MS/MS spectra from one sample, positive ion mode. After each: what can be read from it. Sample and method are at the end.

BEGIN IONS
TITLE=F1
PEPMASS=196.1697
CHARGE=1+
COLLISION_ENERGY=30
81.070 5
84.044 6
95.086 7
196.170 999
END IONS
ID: The ion is C12H22NO+. Estimated probability 1.00. Observed at 9.6 min.
Peak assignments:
- 81.070 = C6H9+
- 84.044 = C4H6NO+
- 95.086 = C7H11+
- 196.170 = C12H22NO+ (precursor)

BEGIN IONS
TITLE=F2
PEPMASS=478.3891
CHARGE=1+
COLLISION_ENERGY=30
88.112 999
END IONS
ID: The ion is C29H52NO4+. Likely class: Steroids and steroid derivatives. Estimated probability 0.93. Observed at 9.6 min.
Peak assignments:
- 88.112 = C5H14N+

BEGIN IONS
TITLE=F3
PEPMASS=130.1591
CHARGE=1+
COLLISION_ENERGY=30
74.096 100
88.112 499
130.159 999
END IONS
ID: The ion is C8H20N+. Estimated probability 1.00. Observed at 9.6 min.
Peak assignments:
- 74.096 = C4H12N+
- 88.112 = C5H14N+
- 130.159 = C8H20N+ (precursor)

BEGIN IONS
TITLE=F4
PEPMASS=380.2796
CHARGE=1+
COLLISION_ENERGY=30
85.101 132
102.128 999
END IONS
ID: The ion is C22H38NO4+. Estimated probability 0.93. Observed at 9.6 min.
Peak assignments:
- 85.101 = C6H13+
- 102.128 = C6H16N+

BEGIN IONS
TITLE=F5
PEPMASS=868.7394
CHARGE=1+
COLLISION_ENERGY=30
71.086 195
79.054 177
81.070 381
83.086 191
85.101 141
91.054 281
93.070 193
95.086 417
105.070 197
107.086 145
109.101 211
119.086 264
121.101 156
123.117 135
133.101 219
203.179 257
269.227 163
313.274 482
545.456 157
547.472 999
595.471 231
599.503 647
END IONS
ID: Level 3: TG 52:6 | C55H94O6 | [M+NH4]+. Sum composition; the individual chains are not resolved. Observed at 9.6 min.
Peak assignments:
- 71.086 = C5H11+
- 79.054 = C6H7+
- 81.070 = C6H9+
- 83.086 = C6H11+
- 85.101 = C6H13+
- 91.054 = C7H7+
- 93.070 = C7H9+
- 95.086 = C7H11+
- 105.070 = C8H9+
- 107.086 = C8H11+
- 109.101 = C8H13+
- 119.086 = C9H11+
- 121.101 = C9H13+
- 123.117 = C9H15+
- 133.101 = C10H13+
- 203.179 = C15H23+
- 269.227 = C20H29+
- 313.274 = C19H37O3+
- 545.456 = C35H61O4+
- 547.472 = C35H63O4+
- 595.471 = C39H63O4+
- 599.503 = C39H67O4+

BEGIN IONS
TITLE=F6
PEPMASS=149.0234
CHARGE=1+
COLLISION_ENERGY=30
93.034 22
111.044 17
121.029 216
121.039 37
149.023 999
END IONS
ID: The ion is C8H5O3+. Estimated probability 1.00. Observed at 9.6 min.
Peak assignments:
- 93.034 = C6H5O+
- 121.029 = C7H5O2+
- 149.023 = C8H5O3+ (precursor)

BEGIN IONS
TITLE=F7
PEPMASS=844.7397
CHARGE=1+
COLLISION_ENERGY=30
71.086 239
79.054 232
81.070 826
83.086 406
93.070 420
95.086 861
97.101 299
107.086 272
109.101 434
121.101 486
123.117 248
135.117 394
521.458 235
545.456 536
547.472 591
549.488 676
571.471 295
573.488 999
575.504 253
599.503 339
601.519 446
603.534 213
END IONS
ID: Level 3: TG 50:4 | C53H94O6 | [M+NH4]+. Observed at 9.6 min.
Peak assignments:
- 71.086 = C5H11+
- 79.054 = C6H7+
- 81.070 = C6H9+
- 83.086 = C6H11+
- 93.070 = C7H9+
- 95.086 = C7H11+
- 97.101 = C7H13+
- 107.086 = C8H11+
- 109.101 = C8H13+
- 121.101 = C9H13+
- 123.117 = C9H15+
- 135.117 = C10H15+
- 545.456 = C35H61O4+
- 547.472 = C35H63O4+
- 549.488 = C35H65O4+
- 571.471 = C37H63O4+
- 573.488 = C37H65O4+
- 575.504 = C37H67O4+
- 599.503 = C39H67O4+
- 601.519 = C39H69O4+
- 603.534 = C39H71O4+

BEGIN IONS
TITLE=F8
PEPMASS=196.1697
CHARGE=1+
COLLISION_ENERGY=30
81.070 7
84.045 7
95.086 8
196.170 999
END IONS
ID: The ion is C12H22NO+. Estimated probability 1.00. Observed at 9.6 min.
Peak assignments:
- 81.070 = C6H9+
- 84.045 = C4H6NO+
- 95.086 = C7H11+
- 196.170 = C12H22NO+ (precursor)

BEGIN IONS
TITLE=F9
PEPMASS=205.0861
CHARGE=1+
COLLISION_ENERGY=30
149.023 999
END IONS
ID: The ion is C12H13O3+. Estimated probability 0.98. Observed at 9.6 min.
Peak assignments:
- 149.023 = C8H5O3+

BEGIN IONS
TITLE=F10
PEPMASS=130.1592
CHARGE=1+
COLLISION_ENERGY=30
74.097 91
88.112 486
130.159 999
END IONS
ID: The ion is C8H20N+. Estimated probability 1.00. Observed at 9.6 min.
Peak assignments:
- 74.097 = C4H12N+
- 88.112 = C5H14N+
- 130.159 = C8H20N+ (precursor)

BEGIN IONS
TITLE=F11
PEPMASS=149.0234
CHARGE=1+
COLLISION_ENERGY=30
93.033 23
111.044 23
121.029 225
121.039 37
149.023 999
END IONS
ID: The ion is C8H5O3+. Estimated probability 1.00. Observed at 9.6 min.
Peak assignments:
- 93.033 = C6H5O+
- 121.029 = C7H5O2+
- 149.023 = C8H5O3+ (precursor)

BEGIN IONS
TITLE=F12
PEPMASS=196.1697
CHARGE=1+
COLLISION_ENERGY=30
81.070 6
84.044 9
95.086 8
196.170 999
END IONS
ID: The ion is C12H22NO+. Estimated probability 1.00. Observed at 9.7 min.
Peak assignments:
- 81.070 = C6H9+
- 84.044 = C4H6NO+
- 95.086 = C7H11+
- 196.170 = C12H22NO+ (precursor)

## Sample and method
Sample origin: Homo sapiens
Mass spectrometer: Thermo Q Exactive HF hybrid Orbitrap
Study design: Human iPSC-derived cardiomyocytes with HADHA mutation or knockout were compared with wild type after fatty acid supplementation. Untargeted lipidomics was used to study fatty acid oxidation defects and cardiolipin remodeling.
Method: reversed phase C18, positive mode
Treatment: fatty acid supplementation
Time: 12 days
Material: iPSC-derived cardiomyocytes
Genotype: HADHA mutant
Mass range: lowmz
Dataset: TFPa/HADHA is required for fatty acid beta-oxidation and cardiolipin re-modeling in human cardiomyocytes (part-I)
